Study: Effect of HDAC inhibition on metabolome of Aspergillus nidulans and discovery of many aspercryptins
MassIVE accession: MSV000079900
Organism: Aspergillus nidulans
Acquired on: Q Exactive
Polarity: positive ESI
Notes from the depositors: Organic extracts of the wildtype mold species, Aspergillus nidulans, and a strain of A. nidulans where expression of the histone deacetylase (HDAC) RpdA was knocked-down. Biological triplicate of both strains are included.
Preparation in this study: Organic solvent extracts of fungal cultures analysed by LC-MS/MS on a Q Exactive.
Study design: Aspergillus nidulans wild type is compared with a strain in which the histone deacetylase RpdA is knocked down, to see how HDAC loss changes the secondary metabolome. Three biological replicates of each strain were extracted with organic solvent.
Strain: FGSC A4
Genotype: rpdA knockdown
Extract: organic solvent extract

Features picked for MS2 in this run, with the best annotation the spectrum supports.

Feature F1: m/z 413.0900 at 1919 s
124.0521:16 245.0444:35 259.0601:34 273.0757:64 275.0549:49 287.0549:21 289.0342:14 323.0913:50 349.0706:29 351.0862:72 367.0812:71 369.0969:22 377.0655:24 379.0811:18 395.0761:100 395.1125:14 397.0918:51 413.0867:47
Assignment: Unknown.

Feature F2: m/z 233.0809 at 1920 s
95.0496:15[C6H7O+] 111.0444:46[C6H7O2+] 123.0442:100[C7H7O2+] 124.0520:14[C7H8O2+•] 141.0545:7[C7H9O3+ loss of C6H4O] 151.0389:4[C8H7O3+ loss of C5H6O] 159.0804:20[C11H11O+ loss of C2H2O3] 169.0334:6 171.1379:4 177.0910:48[C11H13O2+ loss of C2O2] 178.0387:4 187.0754:27[C12H11O2+ loss of CH2O2] 189.0910:4 191.1067:6 205.0859:39[C12H13O3+ loss of CO] 214.0148:6 215.0702:14[C13H11O3+ loss of H2O] 233.0807:79[C13H13O4+ (precursor)]
Assignment: Composition C13H13O4+; not identified further.

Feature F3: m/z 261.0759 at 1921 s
95.0496:7[C6H7O+] 111.0444:11[C6H7O2+] 123.0443:100[C7H7O2+] 124.0521:4 139.0390:38[C7H7O3+] 151.0391:8[C8H7O3+] 159.0805:5[C11H11O+] 171.0804:4[C12H11O+ loss of C2H2O4] 177.0911:12[C11H13O2+ loss of C3O3] 187.0754:12[C12H11O2+ loss of C2H2O3] 199.0755:13[C13H11O2+ loss of CH2O3] 205.0860:11[C12H13O3+ loss of C2O2] 215.0703:64[C13H11O3+ loss of CH2O2] 217.0860:25[C13H13O3+ loss of CO2] 233.0808:37[C13H13O4+ loss of CO] 243.0652:98[C14H11O4+ loss of H2O] 244.0686:5 261.0758:37[C14H13O5+ (precursor)]
Assignment: Composition C14H13O5+; not identified further.

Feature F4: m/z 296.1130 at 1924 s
95.0496:2 97.0653:6[C6H9O+] 111.0444:3 123.0443:35[C7H7O2+] 139.0390:27[C7H7O3+] 140.0468:3 141.0546:39[C7H9O3+] 177.0910:3 199.0754:5[C13H11O2+ loss of CH7NO4] 205.0860:3 215.0703:5[C13H11O3+ loss of CH7NO3] 217.0859:19[C13H13O3+ loss of CH5NO3] 233.0808:25[C13H13O4+ loss of CH5NO2] 235.0965:4[C13H15O4+ loss of CH3NO2] 243.0652:5[C14H11O4+ loss of 2 H2O + NH3] 261.0757:100[C14H13O5+ loss of H2O + NH3] 262.0791:6 279.0862:24[C14H15O6+ loss of NH3]
Assignment: Ion C14H18NO6+, likely [M+NH4]+ of C14H14O6; structure open.

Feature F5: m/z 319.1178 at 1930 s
107.0859:9[C8H11+] 123.0807:14[C8H11O+] 135.0805:100[C9H11O+] 139.0390:7[C7H7O3+] 151.0390:9[C8H7O3+] 151.0754:23[C9H11O2+] 153.0910:7[C9H13O2+] 163.0754:13[C10H11O2+] 179.0704:6[C10H11O3+] 181.0496:25[C9H9O4+] 181.0860:89[C10H13O3+] 191.0339:12[C10H7O4+] 243.0652:10[C14H11O4+ loss of C3H8O2] 244.0731:17[C14H12O4+•] 255.1016:9[C16H15O3+ loss of CH2O2 + H2O] 273.1121:24[C16H17O4+ loss of CH2O2] 283.0965:24[C17H15O4+ loss of 2 H2O] 301.1070:46[C17H17O5+ loss of H2O]
Assignment: Ion C17H19O6+, likely [M+H]+ of C17H18O6; structure open.
Ranked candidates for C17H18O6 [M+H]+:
0.18 Versispiroketal A, CC1=CC(=O)C2(O)CC(C)(O)C1C21Oc2cc(C)cc(O)c2O1
0.82 none of these

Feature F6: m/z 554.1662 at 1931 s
191.0704:14[C11H11O3+] 243.0653:35[C14H11O4+] 259.0603:11[C14H11O5+] 275.0551:20[C14H11O6+] 283.0965:10[C17H15O4+] 337.1072:11[C20H17O5+] 351.0865:9[C20H15O6+] 353.1022:36[C20H17O6+] 363.0867:11[C21H15O6+] 381.0969:38[C21H17O7+] 399.1070:10 445.1281:12[C26H21O7+] 473.1233:36[C27H21O8+ loss of CH7NO3] 491.1339:25[C27H23O9+ loss of CH5NO2] 501.1182:86[C28H21O9+ loss of 2 H2O + NH3] 519.1290:100[C28H23O10+ loss of H2O + NH3] 520.1321:9 537.1395:30[C28H25O11+ loss of NH3]
Assignment: Ion C28H28NO11+, likely [M+NH4]+ of C28H24O11; structure open.

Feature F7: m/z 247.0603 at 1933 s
89.0603:2 107.0706:2 111.0445:2 123.0444:3 177.0546:1 191.0704:4[C11H11O3+ loss of C2O2] 200.0786:2 201.0547:15[C12H9O3+ loss of CH2O2] 205.0858:1 218.0790:1 218.0896:5 219.0653:12[C12H11O4+ loss of CO] 228.0739:2 229.0497:91[C13H9O4+ loss of H2O] 229.0871:1 229.1438:2 230.0530:4 247.0602:100[C13H11O5+ (precursor)]
Assignment: Composition C13H11O5+; not identified further.

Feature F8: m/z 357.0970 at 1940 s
115.0393:3 161.0962:3 177.0912:4[C11H13O2+] 179.0703:100[C10H11O3+] 180.0737:4 249.1849:18 250.1883:4 273.0757:12[C15H13O5+ loss of C4H4O2] 287.0913:8[C16H15O5+ loss of C3H2O2] 297.0758:5[C17H13O5+ loss of C2H4O2] 311.0916:6[C18H15O5+ loss of CH2O2] 315.0861:4 316.0030:7 329.1020:37[C18H17O6+ loss of CO] 334.0133:16 339.0865:11[C19H15O6+ loss of H2O] 339.1218:4 357.0968:70[C19H17O7+ (precursor)]
Assignment: Composition C19H17O7+; not identified further.

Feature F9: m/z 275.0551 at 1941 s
201.0546:7[C12H9O3+ loss of C2H2O3] 229.0495:76[C13H9O4+ loss of CH2O2] 230.0528:3 247.0600:22[C13H11O5+ loss of CO] 248.0636:1 275.0549:100[C14H11O6+ (precursor)]
Assignment: Composition C14H11O6+; not identified further.

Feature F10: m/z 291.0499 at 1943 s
124.0521:5 173.0598:5[C11H9O2+] 201.0547:45[C12H9O3+ loss of C2H2O4] 217.0497:12[C12H9O4+ loss of C2H2O3] 219.0653:9[C12H11O4+ loss of C2O3] 229.0496:100[C13H9O4+ loss of CH2O3] 230.0528:10 231.0654:6 245.0445:52[C13H9O5+ loss of CH2O2] 247.0602:20[C13H11O5+ loss of CO2] 249.0758:23 251.0552:7 259.0603:6 263.0551:7[C13H11O6+ loss of CO] 273.0394:31[C14H9O6+ loss of H2O] 273.0757:25 275.0550:93 291.0500:51[C14H11O7+ (precursor)]
Assignment: Ion C14H11O7+, likely [M+H]+ of C14H10O7; structure open.

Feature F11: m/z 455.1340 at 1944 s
151.0754:26[C9H11O2+] 167.0705:1 179.0704:100[C10H11O3+] 180.0737:7 199.1329:14 200.1362:2 241.0859:2 255.1016:1 256.1094:21[C16H16O3+•] 275.0550:5[C14H11O6+] 276.0585:6 277.0588:1 284.1044:4 289.0701:1 423.1077:1 436.1115:2 437.1232:26[C24H21O8+ loss of H2O] 438.1263:2
Assignment: Composition C24H23O9+; not identified further.

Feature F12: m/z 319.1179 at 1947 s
107.0859:10[C8H11+] 123.0444:7[C7H7O2+] 123.0807:16[C8H11O+] 135.0806:100[C9H11O+] 139.0391:7[C7H7O3+] 151.0391:10[C8H7O3+] 151.0755:35[C9H11O2+] 163.0755:13[C10H11O2+] 181.0497:61[C9H9O4+] 181.0860:88[C10H13O3+] 191.0340:13[C10H7O4+] 243.0653:10[C14H11O4+ loss of C3H8O2] 244.0731:15[C14H12O4+•] 255.1016:10[C16H15O3+ loss of CH2O2 + H2O] 273.1122:27[C16H17O4+ loss of CH2O2] 283.0966:24[C17H15O4+ loss of 2 H2O] 287.0551:9 301.1072:43[C17H17O5+ loss of H2O]
Assignment: Ion C17H19O6+, likely [M+H]+ of C17H18O6; structure open.
Ranked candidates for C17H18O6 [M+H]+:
0.18 Versispiroketal A, CC1=CC(=O)C2(O)CC(C)(O)C1C21Oc2cc(C)cc(O)c2O1
0.82 none of these
